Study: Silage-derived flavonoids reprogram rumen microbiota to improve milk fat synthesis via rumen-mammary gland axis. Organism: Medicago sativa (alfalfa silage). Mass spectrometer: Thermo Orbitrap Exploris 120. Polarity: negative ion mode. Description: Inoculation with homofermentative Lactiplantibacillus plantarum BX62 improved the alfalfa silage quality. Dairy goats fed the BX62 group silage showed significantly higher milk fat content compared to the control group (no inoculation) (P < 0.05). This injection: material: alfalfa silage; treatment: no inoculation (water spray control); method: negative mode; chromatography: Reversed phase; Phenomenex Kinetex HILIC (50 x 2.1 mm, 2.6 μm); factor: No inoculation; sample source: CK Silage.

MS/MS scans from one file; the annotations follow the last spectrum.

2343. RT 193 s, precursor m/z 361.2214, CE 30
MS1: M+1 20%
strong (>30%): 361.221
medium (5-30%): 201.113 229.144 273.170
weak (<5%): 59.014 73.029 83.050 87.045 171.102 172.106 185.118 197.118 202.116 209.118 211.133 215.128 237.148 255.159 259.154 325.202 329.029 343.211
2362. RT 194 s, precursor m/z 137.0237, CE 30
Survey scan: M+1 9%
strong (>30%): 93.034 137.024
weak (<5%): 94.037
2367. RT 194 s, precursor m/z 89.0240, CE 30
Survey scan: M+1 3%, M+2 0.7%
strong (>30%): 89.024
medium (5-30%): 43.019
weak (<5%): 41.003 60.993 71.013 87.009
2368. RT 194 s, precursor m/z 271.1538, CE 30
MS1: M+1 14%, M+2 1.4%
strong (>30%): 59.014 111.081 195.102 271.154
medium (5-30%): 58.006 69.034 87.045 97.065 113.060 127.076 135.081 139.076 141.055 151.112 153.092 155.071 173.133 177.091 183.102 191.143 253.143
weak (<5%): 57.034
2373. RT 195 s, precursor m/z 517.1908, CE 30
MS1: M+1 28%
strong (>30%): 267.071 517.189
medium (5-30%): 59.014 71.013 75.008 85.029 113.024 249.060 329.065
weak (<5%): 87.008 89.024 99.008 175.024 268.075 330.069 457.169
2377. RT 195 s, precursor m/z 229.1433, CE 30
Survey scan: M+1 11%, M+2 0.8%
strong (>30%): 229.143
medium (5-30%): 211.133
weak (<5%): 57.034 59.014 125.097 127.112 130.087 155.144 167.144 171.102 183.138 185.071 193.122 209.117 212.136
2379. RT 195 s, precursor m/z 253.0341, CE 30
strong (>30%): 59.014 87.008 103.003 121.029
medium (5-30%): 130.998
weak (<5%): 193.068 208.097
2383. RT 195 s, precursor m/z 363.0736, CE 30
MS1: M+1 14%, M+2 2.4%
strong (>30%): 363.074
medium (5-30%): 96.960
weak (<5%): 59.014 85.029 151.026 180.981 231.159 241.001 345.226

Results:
2343 (361.2214): C18H33O7-; most likely C18H34O7 as [M-H]-. No structure assigned.
Annotated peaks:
361.221 C18H33O7- (precursor)
343.211 C18H31O6- loss of H2O
273.170 C14H25O5- loss of C4H8O2
259.154 C13H23O5-
255.159 C14H23O4-
229.144 C12H21O4-
215.128 C11H19O4-
211.133 C12H19O3-
201.113 C10H17O4-
197.118 C11H17O3-
185.118 C10H17O3-
171.102 C9H15O3-
87.045 C4H7O2-
83.050 C5H7O-
73.029 C3H5O2-
59.014 C2H3O2-
2362 (137.0237): C7H5O3-; most likely C7H6O3 as [M-H]-. No structure assigned.
Annotated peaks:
137.024 C7H5O3- (precursor)
93.034 C6H5O- loss of CO2
Structure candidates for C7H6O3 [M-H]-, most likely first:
Salicylic acid, O=C(O)c1ccccc1O: 0.26
4-Hydroxybenzoic acid, O=C(O)c1ccc(O)cc1: 0.18
O=C(O)C1=CC(=CO)C=C1: 0.05
not listed: 0.51
2367 (89.0240): Composition C3H5O3-; not identified further.
Annotated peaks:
89.024 C3H5O3- (precursor)
71.013 C3H3O2- loss of H2O
60.993 CHO3- loss of C2H4
43.019 C2H3O- loss of CH2O2
41.003 C2HO- loss of CH4O2
2368 (271.1538): Composition C14H23O5-; not identified further.
Annotated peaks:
271.154 C14H23O5- (precursor)
253.143 C14H21O4- loss of H2O
195.102 C11H15O3- loss of C3H8O2
191.143 C13H19O- loss of CH4O4
183.102 C10H15O3- loss of C4H8O2
177.091 C11H13O2- loss of C3H10O3
173.133 C13H17- loss of CH6O5
155.071 C8H11O3-
153.092 C9H13O2-
151.112 C10H15O-
141.055 C7H9O3-
139.076 C8H11O2-
135.081 C9H11O-
127.076 C7H11O2-
113.060 C6H9O2-
111.081 C7H11O-
97.065 C6H9O-
87.045 C4H7O2-
69.034 C4H5O-
59.014 C2H3O2-
57.034 C3H5O-
2373 (517.1908): Composition C23H33O13-; not identified further.
Annotated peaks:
517.189 C23H33O13- (precursor)
267.071 C9H15O9-
249.060 C9H13O8-
175.024 C6H7O6-
113.024 C5H5O3-
99.008 C4H3O3-
87.008 C3H3O3-
85.029 C4H5O2-
75.008 C2H3O3-
71.013 C3H3O2-
59.014 C2H3O2-
2377 (229.1433): Composition C12H21O4-; not identified further.
Annotated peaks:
229.143 C12H21O4- (precursor)
211.133 C12H19O3- loss of H2O
193.122 C12H17O2- loss of 2 H2O
183.138 C11H19O2- loss of CH2O2
171.102 C9H15O3- loss of C3H6O
167.144 C11H19O- loss of CH2O3
155.144 C10H19O- loss of C2H2O3
127.112 C8H15O-
125.097 C8H13O-
59.014 C2H3O2-
57.034 C3H5O-
2379 (253.0341): Composition C11H9O7-; not identified further.
Annotated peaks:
130.998 C4H3O5-
121.029 C7H5O2-
103.003 C3H3O4-
87.008 C3H3O3-
59.014 C2H3O2-
2383 (363.0736): C14H19O9S-; most likely C14H20O9S as [M-H]-. No structure assigned.
Annotated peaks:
363.074 C14H19O9S- (precursor)
241.001 C6H9O8S-
180.981 C4H5O6S-
96.960 HO4S-
Structure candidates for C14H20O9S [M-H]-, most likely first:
CC(OC1OC(COS(=O)(=O)O)C(O)C(O)C1O)c1ccccc1 (in silico): 0.07
O=S(=O)(O)OCC1OC(OCCc2ccccc2)C(O)C(O)C1O (in silico): 0.04
CC(OC1OC(CO)C(OS(=O)(=O)O)C(O)C1O)c1ccccc1 (in silico): 0.03
not listed: 0.86
